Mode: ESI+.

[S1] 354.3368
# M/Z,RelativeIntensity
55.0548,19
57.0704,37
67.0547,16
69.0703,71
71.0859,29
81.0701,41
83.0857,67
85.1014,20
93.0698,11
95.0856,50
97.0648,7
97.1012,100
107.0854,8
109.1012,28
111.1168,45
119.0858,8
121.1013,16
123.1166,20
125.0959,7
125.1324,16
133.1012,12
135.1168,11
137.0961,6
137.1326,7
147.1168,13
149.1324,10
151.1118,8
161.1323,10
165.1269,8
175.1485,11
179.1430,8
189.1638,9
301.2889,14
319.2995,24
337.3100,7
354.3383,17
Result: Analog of FA 22:1 amide; mass difference +15.9949, +O. So [M+H]+ of C22H43NO2. Probably an extra oxygen (hydroxylated or oxidized form); the site is not known. The formula is firmer than the structure. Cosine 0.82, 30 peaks. tR 6.5 min.
Annotated peaks: 55.0548 C4H7+; 57.0704 C4H9+; 67.0547 C5H7+; 69.0703 C5H9+; 71.0859 C5H11+; 81.0701 C6H9+; 83.0857 C6H11+; 85.1014 C6H13+; 93.0698 C7H9+; 95.0856 C7H11+; 97.0648 C6H9O+; 97.1012 C7H13+; 107.0854 C8H11+; 109.1012 C8H13+; 111.1168 C8H15+; 121.1013 C9H13+; 123.1166 C9H15+; 125.0959 C8H13O+; 125.1324 C9H17+; 135.1168 C10H15+; 137.0961 C9H13O+; 137.1326 C10H17+; 149.1324 C11H17+; 151.1118 C10H15O+; 165.1269 C11H17O+; 179.1430 C12H19O+; 319.2995 C22H39O+; 337.3100 C22H41O2+; 354.3383 C22H44NO2+ precursor

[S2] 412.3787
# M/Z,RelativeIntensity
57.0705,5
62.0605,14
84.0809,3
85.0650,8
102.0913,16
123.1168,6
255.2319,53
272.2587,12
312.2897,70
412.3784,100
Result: Likely formula C25H49NO3 ([M+H]+, ion C25H50NO3+). (p = 0.90). tR 6.6 min.
Ranked candidates for C25H49NO3 [M+H]+: CCCCCCCCCCCCCC(=O)OCCN1C(C)(C)CC(O)CC1(C)C (in silico): 18%; none of these: 82%
Annotated peaks: 57.0705 C4H9+; 62.0605 C2H8NO+; 84.0809 C5H10N+; 85.0650 C5H9O+; 102.0913 C5H12NO+; 123.1168 C9H15+; 255.2319 C16H31O2+; 272.2587 C16H34NO2+; 312.2897 C19H38NO2+; 412.3784 C25H50NO3+ precursor

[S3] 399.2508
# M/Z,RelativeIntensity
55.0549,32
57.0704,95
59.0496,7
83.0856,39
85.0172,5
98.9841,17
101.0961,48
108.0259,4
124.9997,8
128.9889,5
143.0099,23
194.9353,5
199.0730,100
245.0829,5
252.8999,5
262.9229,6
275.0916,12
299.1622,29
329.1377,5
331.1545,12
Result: [M+H]+ of C18H39O7P: Tri(butoxyethyl)phosphate, CCCCOCCOP(=O)(OCCOCCCC)OCCOCCCC. (p = 0.96). tR 6.6 min.
Ranked candidates for C18H39O7P [M+H]+: Tri(butoxyethyl)phosphate, CCCCOCCOP(=O)(OCCOCCCC)OCCOCCCC: 96%; none of these: 4%
Annotated peaks: 55.0549 C4H7+; 57.0704 C4H9+ (*CCCC); 59.0496 C3H7O+; 83.0856 C6H11+; 98.9841 H4O4P+; 101.0961 C6H13O+ (*CCOCCCC); 124.9997 C2H6O4P+; 143.0099 C2H8O5P+; 199.0730 C6H16O5P+; 299.1622 C12H28O6P+ (*OP(=O)(OCCOCCCC)OCCOCCCC)

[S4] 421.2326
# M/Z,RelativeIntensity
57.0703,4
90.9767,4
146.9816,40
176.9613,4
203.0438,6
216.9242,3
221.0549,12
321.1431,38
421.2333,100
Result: Likely formula C18H39O7P ([M+Na]+, ion C18H39NaO7P+). (p = 0.99). tR 6.6 min.
Ranked candidates for C18H39O7P [M+Na]+: Tri(butoxyethyl)phosphate, CCCCOCCOP(=O)(OCCOCCCC)OCCOCCCC: 17%; none of these: 83%
Annotated peaks: 57.0703 C4H9+; 146.9816 C2H5NaO4P+; 203.0438 C6H13NaO4P+; 221.0549 C6H15NaO5P+; 321.1431 C12H27NaO6P+; 421.2333 C18H39NaO7P+ precursor

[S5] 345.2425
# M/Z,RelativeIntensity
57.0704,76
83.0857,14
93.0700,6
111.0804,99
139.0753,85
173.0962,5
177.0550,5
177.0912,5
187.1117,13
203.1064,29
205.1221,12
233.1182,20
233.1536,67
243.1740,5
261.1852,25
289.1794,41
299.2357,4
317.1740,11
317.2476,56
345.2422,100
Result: Ion formula C22H33O3+; adduct and structure open. (p = 1.00). tR 6.7 min.
Annotated peaks: 57.0704 C4H9+; 83.0857 C6H11+; 93.0700 C7H9+; 111.0804 C7H11O+; 139.0753 C8H11O2+; 173.0962 C12H13O+; 177.0550 C10H9O3+; 177.0912 C11H13O2+; 187.1117 C13H15O+; 203.1064 C13H15O2+; 205.1221 C13H17O2+; 233.1182 C14H17O3+; 233.1536 C15H21O2+; 243.1740 C17H23O+; 261.1852 C17H25O2+; 289.1794 C18H25O3+; 317.2476 C21H33O2+; 345.2422 C22H33O3+ precursor

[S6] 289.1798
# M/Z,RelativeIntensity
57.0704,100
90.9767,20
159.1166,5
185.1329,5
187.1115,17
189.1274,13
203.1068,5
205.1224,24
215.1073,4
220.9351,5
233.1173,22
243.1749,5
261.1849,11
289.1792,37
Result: Ion formula C18H25O3+; adduct and structure open. (p = 0.99). tR 6.7 min.
Annotated peaks: 57.0704 C4H9+; 159.1166 C12H15+; 185.1329 C14H17+; 187.1115 C13H15O+; 189.1274 C13H17O+; 203.1068 C13H15O2+; 205.1224 C13H17O2+; 215.1073 C14H15O2+; 233.1173 C14H17O3+; 243.1749 C17H23O+; 261.1849 C17H25O2+; 289.1792 C18H25O3+ precursor

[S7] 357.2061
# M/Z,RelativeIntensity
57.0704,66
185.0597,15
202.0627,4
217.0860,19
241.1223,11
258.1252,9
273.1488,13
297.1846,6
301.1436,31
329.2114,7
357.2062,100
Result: Ion formula C22H29O4+; adduct and structure open. (p = 1.00). tR 6.7 min.
Annotated peaks: 57.0704 C4H9+; 185.0597 C12H9O2+; 217.0860 C13H13O3+; 241.1223 C16H17O2+; 258.1252 C16H18O3+•; 273.1488 C17H21O3+; 297.1846 C20H25O2+; 301.1436 C18H21O4+; 329.2114 C21H29O3+; 357.2062 C22H29O4+ precursor

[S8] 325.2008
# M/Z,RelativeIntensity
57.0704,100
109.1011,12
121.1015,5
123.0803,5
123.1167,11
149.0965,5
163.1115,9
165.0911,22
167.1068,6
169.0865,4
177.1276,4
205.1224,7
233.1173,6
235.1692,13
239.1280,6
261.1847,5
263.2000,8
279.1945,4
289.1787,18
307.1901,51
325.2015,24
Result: Ion formula C18H29O5+; adduct and structure open. (p = 1.00). tR 6.8 min.
Annotated peaks: 57.0704 C4H9+; 109.1011 C8H13+; 121.1015 C9H13+; 123.0803 C8H11O+; 123.1167 C9H15+; 149.0965 C10H13O+; 163.1115 C11H15O+; 165.0911 C10H13O2+; 167.1068 C10H15O2+; 169.0865 C9H13O3+; 177.1276 C12H17O+; 205.1224 C13H17O2+; 235.1692 C15H23O2+; 239.1280 C13H19O4+; 261.1847 C17H25O2+; 263.2000 C17H27O2+; 279.1945 C17H27O3+; 289.1787 C18H25O3+; 307.1901 C18H27O4+; 325.2015 C18H29O5+ precursor

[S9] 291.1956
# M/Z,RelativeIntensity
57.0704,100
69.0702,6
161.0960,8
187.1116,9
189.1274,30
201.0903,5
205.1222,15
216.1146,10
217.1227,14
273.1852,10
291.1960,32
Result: Ion formula C18H27O3+; adduct and structure open. (p = 1.00). tR 6.8 min.
Annotated peaks: 57.0704 C4H9+; 69.0702 C5H9+; 161.0960 C11H13O+; 187.1116 C13H15O+; 189.1274 C13H17O+; 205.1222 C13H17O2+; 216.1146 C14H16O2+•; 217.1227 C14H17O2+; 273.1852 C18H25O2+; 291.1960 C18H27O3+ precursor

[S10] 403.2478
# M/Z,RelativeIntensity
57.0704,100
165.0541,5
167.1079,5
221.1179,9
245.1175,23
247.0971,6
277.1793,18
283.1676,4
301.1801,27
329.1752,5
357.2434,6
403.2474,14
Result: Ion formula C24H35O5+; adduct and structure open. (p = 0.99). tR 6.8 min.
Annotated peaks: 57.0704 C4H9+; 165.0541 C9H9O3+; 221.1179 C13H17O3+; 245.1175 C15H17O3+; 247.0971 C14H15O4+; 277.1793 C17H25O3+; 301.1801 C19H25O3+; 329.1752 C20H25O4+; 357.2434 C23H33O3+; 403.2474 C24H35O5+ precursor

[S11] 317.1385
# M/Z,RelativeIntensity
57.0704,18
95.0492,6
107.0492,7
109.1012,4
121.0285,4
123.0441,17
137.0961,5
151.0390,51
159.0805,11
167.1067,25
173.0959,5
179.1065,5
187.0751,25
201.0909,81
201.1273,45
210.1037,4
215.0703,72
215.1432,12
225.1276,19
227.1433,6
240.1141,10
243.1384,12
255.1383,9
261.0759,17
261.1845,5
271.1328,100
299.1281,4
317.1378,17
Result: Ion formula C18H21O5+; adduct and structure open. (p = 0.99). tR 6.9 min.
Annotated peaks: 57.0704 C4H9+; 95.0492 C6H7O+; 107.0492 C7H7O+; 109.1012 C8H13+; 121.0285 C7H5O2+; 123.0441 C7H7O2+; 137.0961 C9H13O+; 151.0390 C8H7O3+; 159.0805 C11H11O+; 167.1067 C10H15O2+; 173.0959 C12H13O+; 179.1065 C11H15O2+; 187.0751 C12H11O2+; 201.0909 C13H13O2+; 201.1273 C14H17O+; 215.0703 C13H11O3+; 215.1432 C15H19O+; 225.1276 C16H17O+; 227.1433 C16H19O+; 240.1141 C16H16O2+•; 243.1384 C16H19O2+; 255.1383 C17H19O2+; 261.0759 C14H13O5+; 271.1328 C17H19O3+; 299.1281 C18H19O4+; 317.1378 C18H21O5+ precursor

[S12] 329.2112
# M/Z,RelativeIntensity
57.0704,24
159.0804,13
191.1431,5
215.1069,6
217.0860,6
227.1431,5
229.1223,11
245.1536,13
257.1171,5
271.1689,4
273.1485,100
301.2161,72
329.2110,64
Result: Ion formula C21H29O3+; adduct and structure open. (p = 1.00). tR 6.9 min.
Annotated peaks: 57.0704 C4H9+; 159.0804 C11H11O+; 191.1431 C13H19O+; 215.1069 C14H15O2+; 217.0860 C13H13O3+; 227.1431 C16H19O+; 229.1223 C15H17O2+; 245.1536 C16H21O2+; 257.1171 C16H17O3+; 271.1689 C18H23O2+; 273.1485 C17H21O3+; 301.2161 C20H29O2+; 329.2110 C21H29O3+ precursor

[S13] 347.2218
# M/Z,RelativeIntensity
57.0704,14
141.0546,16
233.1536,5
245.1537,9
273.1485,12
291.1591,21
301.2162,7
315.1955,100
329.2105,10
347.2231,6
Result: Likely formula C21H30O4 ([M+H]+, ion C21H31O4+). (p = 0.92). tR 6.9 min.
Annotated peaks: 57.0704 C4H9+; 141.0546 C7H9O3+; 233.1536 C15H21O2+; 245.1537 C16H21O2+; 273.1485 C17H21O3+; 291.1591 C17H23O4+; 301.2162 C20H29O2+; 315.1955 C20H27O3+; 329.2105 C21H29O3+; 347.2231 C21H31O4+ precursor

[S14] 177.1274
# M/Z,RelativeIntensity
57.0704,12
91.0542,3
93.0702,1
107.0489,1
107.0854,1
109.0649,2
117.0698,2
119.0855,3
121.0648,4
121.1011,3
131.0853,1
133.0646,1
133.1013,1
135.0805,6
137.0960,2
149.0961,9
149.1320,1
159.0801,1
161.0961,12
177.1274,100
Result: Ion formula C12H17O+; adduct and structure open. (p = 1.00). tR 6.9 min.
Annotated peaks: 57.0704 C4H9+; 91.0542 C7H7+; 93.0702 C7H9+; 107.0489 C7H7O+; 107.0854 C8H11+; 109.0649 C7H9O+; 117.0698 C9H9+; 119.0855 C9H11+; 121.0648 C8H9O+; 121.1011 C9H13+; 131.0853 C10H11+; 133.0646 C9H9O+; 133.1013 C10H13+; 135.0805 C9H11O+; 137.0960 C9H13O+; 149.0961 C10H13O+; 149.1320 C11H17+; 161.0961 C11H13O+; 177.1274 C12H17O+ precursor

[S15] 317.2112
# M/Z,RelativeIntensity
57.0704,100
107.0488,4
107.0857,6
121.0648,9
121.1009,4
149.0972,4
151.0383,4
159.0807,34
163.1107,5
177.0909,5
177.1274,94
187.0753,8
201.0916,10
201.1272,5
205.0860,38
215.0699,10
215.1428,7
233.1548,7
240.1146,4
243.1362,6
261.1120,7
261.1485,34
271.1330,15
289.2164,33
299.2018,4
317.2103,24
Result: Ion formula C20H29O3+; adduct and structure open. (p = 1.00). tR 6.9 min.
Annotated peaks: 57.0704 C4H9+; 107.0488 C7H7O+; 107.0857 C8H11+; 121.0648 C8H9O+; 121.1009 C9H13+; 151.0383 C8H7O3+; 159.0807 C11H11O+; 177.0909 C11H13O2+; 177.1274 C12H17O+; 187.0753 C12H11O2+; 201.0916 C13H13O2+; 201.1272 C14H17O+; 205.0860 C12H13O3+; 215.1428 C15H19O+; 261.1485 C16H21O3+; 289.2164 C19H29O2+; 317.2103 C20H29O3+ precursor

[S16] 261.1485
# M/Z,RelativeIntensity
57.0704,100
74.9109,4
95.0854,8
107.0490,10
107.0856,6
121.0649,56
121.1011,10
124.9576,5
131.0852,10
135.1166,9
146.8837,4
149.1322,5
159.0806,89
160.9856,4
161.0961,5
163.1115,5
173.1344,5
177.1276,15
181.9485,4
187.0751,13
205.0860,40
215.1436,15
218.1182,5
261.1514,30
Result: Ion formula C16H21O3+; adduct and structure open. (p = 0.99). tR 7.0 min.
Annotated peaks: 57.0704 C4H9+; 95.0854 C7H11+; 107.0490 C7H7O+; 107.0856 C8H11+; 121.0649 C8H9O+; 121.1011 C9H13+; 131.0852 C10H11+; 135.1166 C10H15+; 149.1322 C11H17+; 159.0806 C11H11O+; 161.0961 C11H13O+; 163.1115 C11H15O+; 177.1276 C12H17O+; 187.0751 C12H11O2+; 205.0860 C12H13O3+; 215.1436 C15H19O+; 261.1514 C16H21O3+ precursor

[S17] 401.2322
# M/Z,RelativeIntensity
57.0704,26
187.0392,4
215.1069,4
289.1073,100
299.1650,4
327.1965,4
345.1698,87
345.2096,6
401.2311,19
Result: Ion formula probably C24H33O5+. (p = 0.69). tR 7.0 min.
Annotated peaks: 57.0704 C4H9+; 187.0392 C11H7O3+; 215.1069 C14H15O2+; 289.1073 C16H17O5+; 299.1650 C19H23O3+; 327.1965 C21H27O3+; 345.1698 C20H25O5+; 401.2311 C24H33O5+ precursor

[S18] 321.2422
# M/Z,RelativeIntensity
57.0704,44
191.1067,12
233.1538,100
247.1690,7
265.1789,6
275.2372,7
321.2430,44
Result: Ion formula C20H33O3+; adduct and structure open. (p = 1.00). tR 7.0 min.
Annotated peaks: 57.0704 C4H9+; 191.1067 C12H15O2+; 233.1538 C15H21O2+; 247.1690 C16H23O2+; 265.1789 C16H25O3+; 275.2372 C19H31O+; 321.2430 C20H33O3+ precursor

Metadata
Source given for the study: environmental samples
Mass spectrometer: Q Exactive
Sample: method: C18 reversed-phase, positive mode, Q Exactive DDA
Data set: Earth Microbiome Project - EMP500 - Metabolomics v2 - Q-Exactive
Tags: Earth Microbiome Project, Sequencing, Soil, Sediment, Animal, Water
